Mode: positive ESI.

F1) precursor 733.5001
81.070 10 C6H9+
83.085 9 C6H11+
95.086 17 C7H11+
97.101 10 C7H13+
109.101 7 C8H13+
121.101 14 C9H13+
135.117 12 C10H15+
237.221 7 C16H29O+
251.237 6 C17H31O+
311.258 8 C19H35O3+
325.274 7 C20H37O3+
561.487 100 C36H65O4+
562.491 36
563.494 6
Annotation?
C39H74O10P+; most likely C39H73O10P as [M+H]+. No structure assigned. Eluted at 18.6 min.

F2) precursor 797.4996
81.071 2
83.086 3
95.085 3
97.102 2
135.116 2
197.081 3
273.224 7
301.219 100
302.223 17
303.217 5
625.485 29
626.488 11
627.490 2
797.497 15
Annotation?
No confident match or formula. Eluted at 16.7 min.

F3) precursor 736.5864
81.070 53 C6H9+
95.085 62 C7H11+
107.086 32 C8H11+
109.101 58 C8H13+
120.044 85 C7H6NO+
121.101 40 C9H13+
123.117 40 C9H15+
135.117 38 C10H15+
138.055 100 C7H8NO2+
149.132 44 C11H17+
163.148 26 C12H19+
700.566 36 C47H74NO3+
718.577 30 C47H76NO4+
736.587 31 C47H78NO5+ (precursor)
Identity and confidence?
Level 4: C47H78NO5+. Eluted at 19.2 min.

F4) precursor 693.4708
81.070 10 C6H9+
83.086 10 C6H11+
85.101 6 C6H13+
95.085 21 C7H11+
97.101 9 C7H13+
109.101 11 C8H13+
111.117 6 C8H15+
121.101 10 C9H13+
123.116 9 C9H15+
135.117 8 C10H15+
297.242 5 C18H33O3+
521.456 100 C33H61O4+
522.458 32
523.461 5
Which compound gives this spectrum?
C36H70O10P+; most likely C36H69O10P as [M+H]+. No structure assigned. Eluted at 17.7 min.

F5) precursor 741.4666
86.097 10
95.085 4
121.101 4
123.117 3
135.116 4 C10H15+
136.075 5
169.096 4
176.993 5 C3H7NaO5P+
195.003 100 C3H9NaO6P+
289.215 4
352.238 55
353.241 14
547.472 7 C35H63O4+
741.467 50 C38H71NaO10P+ (precursor)
What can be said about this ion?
C38H71NaO10P+; most likely C38H71O10P as [M+Na]+. No structure assigned. Eluted at 17.9 min.

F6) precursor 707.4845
71.086 8 C5H11+
81.070 16 C6H9+
83.085 12 C6H11+
85.101 11 C6H13+
95.086 26 C7H11+
97.101 12 C7H13+
109.101 18 C8H13+
121.101 13 C9H13+
123.117 11 C9H15+
135.117 11 C10H15+
237.221 9 C16H29O+
311.258 9 C19H35O3+
535.471 100 C34H63O4+
536.474 34
Best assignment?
C37H72O10P+; most likely C37H71O10P as [M+H]+. No structure assigned. Eluted at 18.3 min.

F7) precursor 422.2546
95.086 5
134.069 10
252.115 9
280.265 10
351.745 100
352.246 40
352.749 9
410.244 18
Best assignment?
No confident match or formula. Eluted at 20.4 min.

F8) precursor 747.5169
81.070 15 C6H9+
83.086 13 C6H11+
95.085 21 C7H11+
97.101 13 C7H13+
109.101 12 C8H13+
111.117 8 C8H15+
121.101 16 C9H13+
135.117 14 C10H15+
251.236 11 C17H31O+
325.274 10 C20H37O3+
427.236 8
575.502 100 C37H67O4+
576.506 35
577.509 7
Best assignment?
Ion formula probably C40H76O10P+. Eluted at 19.6 min.

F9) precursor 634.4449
81.070 12 C6H9+
83.085 9 C6H11+
85.101 8 C6H13+
95.086 15 C7H11+
97.101 8 C7H13+
109.101 17 C8H13+
111.117 5 C8H15+
121.101 8 C9H13+
123.116 9 C9H15+
135.117 8 C10H15+
183.175 6 C12H23O+
493.424 100 C31H57O4+
494.428 29
634.443 24 C33H65NO8P+ (precursor)
Identity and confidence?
Lipid: PE 28:1 (C33H64NO8P, [M+H]+). Eluted at 18.7 min.

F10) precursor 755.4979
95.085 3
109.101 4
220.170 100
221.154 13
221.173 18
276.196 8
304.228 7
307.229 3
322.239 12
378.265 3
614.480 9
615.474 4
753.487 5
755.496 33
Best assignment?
No annotation. Eluted at 17.1 min.

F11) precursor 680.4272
81.070 13 C6H9+
95.086 16 C7H11+
97.101 11 C7H13+
121.102 11 C9H13+
131.086 12 C10H11+
135.118 14 C10H15+
143.086 25 C11H11+
145.102 25 C11H13+
169.101 12 C13H13+
175.112 40 C12H15O+
272.201 12 C18H26NO+
539.409 100 C35H55O4+
540.412 34
680.428 57 C37H63NO8P+ (precursor)
What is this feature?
[M+H]+ of PE 32:6, C37H62NO8P (rule-based lipid annotation). Sum composition; the individual chains are not resolved. Eluted at 17.1 min.

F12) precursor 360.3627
91.054 88 C7H7+
92.057 4
268.301 28
360.362 100 C25H46N+ (precursor)
Identity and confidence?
Cetalkonium, CCCCCCCCCCCCCCCC[N+](C)(C)Cc1ccccc1 or a close isomer (C25H46N, [M]+). Eluted at 18.5 min.
Chance of each structure for C25H46N [M]+: Cetalkonium, CCCCCCCCCCCCCCCC[N+](C)(C)Cc1ccccc1: 0.94; not listed: 0.06

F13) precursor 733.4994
81.070 33 C6H9+
83.086 15 C6H11+
95.086 39 C7H11+
97.101 13 C7H13+
107.085 16 C8H11+
109.101 32 C8H13+
120.044 33
121.101 34 C9H13+
123.117 21 C9H15+
135.117 27 C10H15+
138.055 34
149.132 22 C11H17+
561.487 100 C36H65O4+
562.491 34
Annotation?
C39H74O10P+; most likely C39H73O10P as [M+H]+. No structure assigned. Eluted at 19.2 min.

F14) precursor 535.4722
69.070 7 C5H9+
71.086 7 C5H11+
81.070 20 C6H9+
83.086 14 C6H11+
85.101 9 C6H13+
93.070 8 C7H9+
95.086 30 C7H11+
97.101 9 C7H13+
107.085 6 C8H11+
109.101 13 C8H13+
121.101 9 C9H13+
123.117 5 C9H15+
135.117 8 C10H15+
535.471 100 C34H63O4+ (precursor)
Which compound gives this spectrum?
Ion formula probably C34H63O4+. Eluted at 18.5 min.

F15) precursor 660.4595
81.070 10 C6H9+
83.086 14 C6H11+
95.086 9 C7H11+
109.101 9 C8H13+
121.101 18 C9H13+
123.117 8 C9H15+
135.116 14 C10H15+
205.194 9 C15H25+
223.206 9 C15H27O+
266.247 9 C17H32NO+
297.243 7 C18H33O3+
519.440 100 C33H59O4+
520.444 33
660.459 27 C35H67NO8P+ (precursor)
What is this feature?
phosphatidylethanolamine; PE 30:2; C35H66NO8P; [M+H]+. Eluted at 19.2 min.

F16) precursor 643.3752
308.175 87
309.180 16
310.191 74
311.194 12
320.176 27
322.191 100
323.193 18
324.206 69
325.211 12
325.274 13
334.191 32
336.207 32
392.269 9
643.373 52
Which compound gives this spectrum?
No annotation. Eluted at 20.2 min.

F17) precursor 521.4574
69.070 5 C5H9+
71.086 5 C5H11+
79.054 6 C6H7+
81.070 18 C6H9+
83.086 13 C6H11+
85.102 10 C6H13+
93.070 8 C7H9+
95.085 23 C7H11+
97.102 8 C7H13+
107.086 5 C8H11+
109.101 15 C8H13+
121.101 13 C9H13+
135.117 8 C10H15+
521.455 100 C33H61O4+ (precursor)
Annotation?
C33H61O4+; most likely C33H62O5 as [M+H-H2O]+. No structure assigned. Eluted at 17.7 min.

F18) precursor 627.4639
81.070 25 C6H9+
83.085 8 C6H11+
93.070 8 C7H9+
95.085 39 C7H11+
109.101 24 C8H13+
121.101 14 C9H13+
135.117 14 C10H15+
299.204 100 C17H31O2S+
300.206 15
311.258 44 C19H35O3+
373.241 12 C20H37O4S+
609.453 67 C36H65O5S+
610.456 23
627.466 13 C36H67O6S+ (precursor)
What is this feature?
C36H67O6S+; most likely C36H66O6S as [M+H]+. No structure assigned. Eluted at 19.3 min.

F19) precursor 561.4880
69.070 7 C5H9+
79.054 5 C6H7+
81.070 14 C6H9+
83.086 13 C6H11+
93.070 11 C7H9+
95.086 20 C7H11+
97.101 10 C7H13+
107.086 7 C8H11+
109.101 9 C8H13+
121.101 15 C9H13+
135.117 12 C10H15+
251.237 5 C17H31O+
283.264 5 C18H35O2+
561.487 100 C36H65O4+ (precursor)
Best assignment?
The ion is C36H65O4+. Likely class: Glycerolipids. Eluted at 18.7 min.

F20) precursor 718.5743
81.069 38 C6H9+
93.070 14 C7H9+
95.085 44 C7H11+
107.085 23 C8H11+
109.101 38 C8H13+
120.044 72 C7H6NO+
121.101 28 C9H13+
123.117 26 C9H15+
135.116 23 C10H15+
138.055 100 C7H8NO2+
149.132 30 C11H17+
545.506 15 C33H70O3P+
682.553 17 C40H77NO5P+
700.563 15 C40H79NO6P+
What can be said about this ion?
Level 4: C40H80NO7P | [M+H]+. Eluted at 20.8 min.

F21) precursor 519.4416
67.054 5 C5H7+
69.070 7 C5H9+
79.054 10 C6H7+
81.070 20 C6H9+
83.086 23 C6H11+
93.070 15 C7H9+
95.085 18 C7H11+
97.101 8 C7H13+
107.086 7 C8H11+
109.101 9 C8H13+
121.101 22 C9H13+
123.116 7
135.117 13 C10H15+
519.440 100 C33H59O4+ (precursor)
What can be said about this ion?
C33H59O4+; most likely C33H60O5 as [M+H-H2O]+. No structure assigned. Eluted at 17.4 min.

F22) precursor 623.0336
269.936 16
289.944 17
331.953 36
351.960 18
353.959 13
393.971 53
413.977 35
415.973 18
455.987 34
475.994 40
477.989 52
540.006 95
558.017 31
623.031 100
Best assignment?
No confident match or formula. Eluted at 18.5 min.

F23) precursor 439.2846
93.070 8 C7H9+
95.085 9 C7H11+
105.070 7 C8H9+
119.085 11 C9H11+
121.101 11 C9H13+
149.132 10 C11H17+
181.085 9 C10H13O3+
189.164 10 C14H21+
197.081 100 C10H13O4+
198.085 9
231.101 10 C14H15O3+
263.127 14 C15H19O4+
421.272 8
439.284 28 C28H39O4+ (precursor)
Annotation?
Precursor ion composition C28H39O4+; no structure assigned. Eluted at 16.1 min.

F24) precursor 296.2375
106.064 6 C7H8N+
120.080 4 C8H10N+
134.096 35 C9H12N+
135.099 4
148.112 26 C10H14N+
190.160 4 C13H20N+
210.128 22 C15H16N+
211.131 5
296.237 100 C21H30N+ (precursor)
Which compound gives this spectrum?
C21H30N+; most likely C21H29N as [M+H]+. No structure assigned. Eluted at 17.5 min.

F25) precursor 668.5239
81.070 53 C6H9+
95.086 66 C7H11+
107.085 37 C8H11+
109.101 54 C8H13+
120.044 95 C7H6NO+
121.101 46 C9H13+
123.117 42 C9H15+
135.117 35 C10H15+
138.055 100 C7H8NO2+
149.133 46 C11H17+
163.148 25 C12H19+
477.446 23 C35H57+
632.501 33 C42H66NO3+
650.512 27 C42H68NO4+
Identity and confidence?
Ion formula probably C42H70NO5+. Eluted at 17.4 min.

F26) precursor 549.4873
69.070 7 C5H9+
71.086 5 C5H11+
81.070 20 C6H9+
83.086 15 C6H11+
85.101 10 C6H13+
93.070 8 C7H9+
95.085 33 C7H11+
97.101 10 C7H13+
107.085 5 C8H11+
109.101 15 C8H13+
121.101 12 C9H13+
123.116 5 C9H15+
135.117 7 C10H15+
549.487 100 C35H65O4+ (precursor)
Identity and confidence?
The ion is C35H65O4+. Eluted at 19.3 min.

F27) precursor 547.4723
67.055 6 C5H7+
69.070 10 C5H9+
79.054 9 C6H7+
81.070 23 C6H9+
83.086 17 C6H11+
93.070 14 C7H9+
95.086 25 C7H11+
97.101 12 C7H13+
107.086 10 C8H11+
109.101 10 C8H13+
121.101 19 C9H13+
135.117 15 C10H15+
149.132 5 C11H17+
547.471 100 C35H63O4+ (precursor)
What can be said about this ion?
The ion is C35H63O4+. Likely class: Glycerolipids. Eluted at 18.0 min.

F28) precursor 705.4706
81.070 16 C6H9+
83.086 11 C6H11+
95.086 16 C7H11+
97.101 8 C7H13+
109.101 12 C8H13+
121.101 18 C9H13+
123.117 9 C9H15+
135.117 17 C10H15+
149.132 6 C11H17+
237.221 7 C16H29O+
297.242 7 C18H33O3+
311.259 10
533.456 100 C34H61O4+
534.460 32
Which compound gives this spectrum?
C37H70O10P+; most likely C37H69O10P as [M+H]+. No structure assigned. Likely class: Glycerophospholipids. Eluted at 17.7 min.

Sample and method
Organism: Pseudoalteromonas
Acquired on: impact II
Preparation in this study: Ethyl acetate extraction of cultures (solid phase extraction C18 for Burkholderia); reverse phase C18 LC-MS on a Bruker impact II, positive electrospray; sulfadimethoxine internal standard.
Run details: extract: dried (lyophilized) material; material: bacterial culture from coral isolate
